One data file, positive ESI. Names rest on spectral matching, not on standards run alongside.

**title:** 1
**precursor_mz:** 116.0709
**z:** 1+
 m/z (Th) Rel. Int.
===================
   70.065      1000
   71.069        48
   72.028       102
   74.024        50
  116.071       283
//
Ion formula C5H10NO2+; adduct and structure open. Class: Carboxylic acids and derivatives. May be an in-source fragment. (p = 1.00). Elutes at 14 s.
Peak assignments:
  116.071: precursor
  74.024: C2H4NO2+ (loss of C3H6)
  70.065: C4H8N+ (loss of CH2O2)

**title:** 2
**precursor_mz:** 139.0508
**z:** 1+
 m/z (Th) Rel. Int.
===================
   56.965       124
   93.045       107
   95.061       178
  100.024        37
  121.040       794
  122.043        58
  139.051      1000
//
[M+H]+ of Urocanic acid (C6H6N2O2); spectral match. C(=O)(O)C=Cc1c[nH]cn1. Belongs to Azoles. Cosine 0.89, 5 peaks. Elutes at 16 s.
Peak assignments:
  139.051: precursor
  121.040: C6H5N2O+ (loss of H2O)
  95.061: C5H7N2+ (loss of CO2)
  93.045: C5H5N2+ (loss of CH2O2)

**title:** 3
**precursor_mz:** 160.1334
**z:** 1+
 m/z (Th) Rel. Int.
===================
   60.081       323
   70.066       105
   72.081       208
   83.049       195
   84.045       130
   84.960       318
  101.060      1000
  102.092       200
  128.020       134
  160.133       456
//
Ion formula C8H18NO2+; adduct and structure open. (p = 1.00). Elutes at 17 s.
Peak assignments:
  160.133: precursor
  102.092: C5H12NO+ (loss of C3H6O)
  101.060: C5H9O2+ (loss of C3H9N)
  84.045: C4H6NO+ (loss of C4H12O)
  83.049: C5H7O+ (loss of C3H11NO)
  72.081: C4H10N+ (loss of C4H8O2)
  70.066: C4H8N+ (loss of C4H10O2)
  60.081: C3H10N+ (loss of C5H8O2)

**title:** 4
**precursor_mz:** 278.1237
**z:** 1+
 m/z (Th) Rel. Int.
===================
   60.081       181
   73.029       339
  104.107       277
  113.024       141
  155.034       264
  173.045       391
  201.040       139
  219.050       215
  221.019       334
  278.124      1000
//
Ion formula C11H20NO7+; adduct and structure open. (p = 0.91). Elutes at 19 s.
Peak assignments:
  278.124: precursor
  219.050: C8H11O7+ (loss of C3H9N)
  201.040: C8H9O6+ (loss of C3H11NO)
  173.045: C7H9O5+ (loss of C4H11NO2)
  113.024: C5H5O3+ (loss of C6H15NO4)
  104.107: C5H14NO+ (loss of C6H6O6)
  73.029: C3H5O2+
  60.081: C3H10N+
Possible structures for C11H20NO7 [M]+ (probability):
  C[N+](C)(C)CCOC(=O)CC(O)(CC(=O)O)C(=O)O: 30%
  C[N+](C)(C)CCOC(=O)C(O)(CC(=O)O)CC(=O)O: 26%
  C[N+](C)(C)CCOC(=O)CC(C(=O)O)C(O)C(=O)O: 6%
  C[N+](C)(C)CCOC(=O)C(O)C(CC(=O)O)C(=O)O: 5%
  something else: 33%

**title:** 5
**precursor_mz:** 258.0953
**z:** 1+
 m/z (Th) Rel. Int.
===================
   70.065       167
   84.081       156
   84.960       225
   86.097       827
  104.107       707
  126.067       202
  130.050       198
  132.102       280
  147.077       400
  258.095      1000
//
Ion formula C9H17NNaO6+; adduct and structure open. Another ion of the same compound would help confirm this. (p = 0.93). Elutes at 22 s.
Peak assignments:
  258.095: precursor
  132.102: C6H14NO2+ (loss of C3H3NaO4)
  130.050: C5H8NO3+ (loss of C4H9NaO3)
  104.107: C5H14NO+ (loss of C4H3NaO5)
  86.097: C5H12N+ (loss of C4H5NaO6)
  84.081: C5H10N+ (loss of C4H7NaO6)
  70.065: C4H8N+ (loss of C5H9NaO6)

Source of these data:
Source: Mus musculus
MS platform: Q Exactive
Study design: Fecal samples from additional Ldlr-/- mice were collected over time to study how diet and intermittent hypoxia and hypercapnia affect the gut metabolome, especially microbial conjugated bile acids. The design is longitudinal with repeated fecal sampling per mouse.
Material: feces
Title: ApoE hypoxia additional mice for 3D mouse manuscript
Tags: bile acids, murine
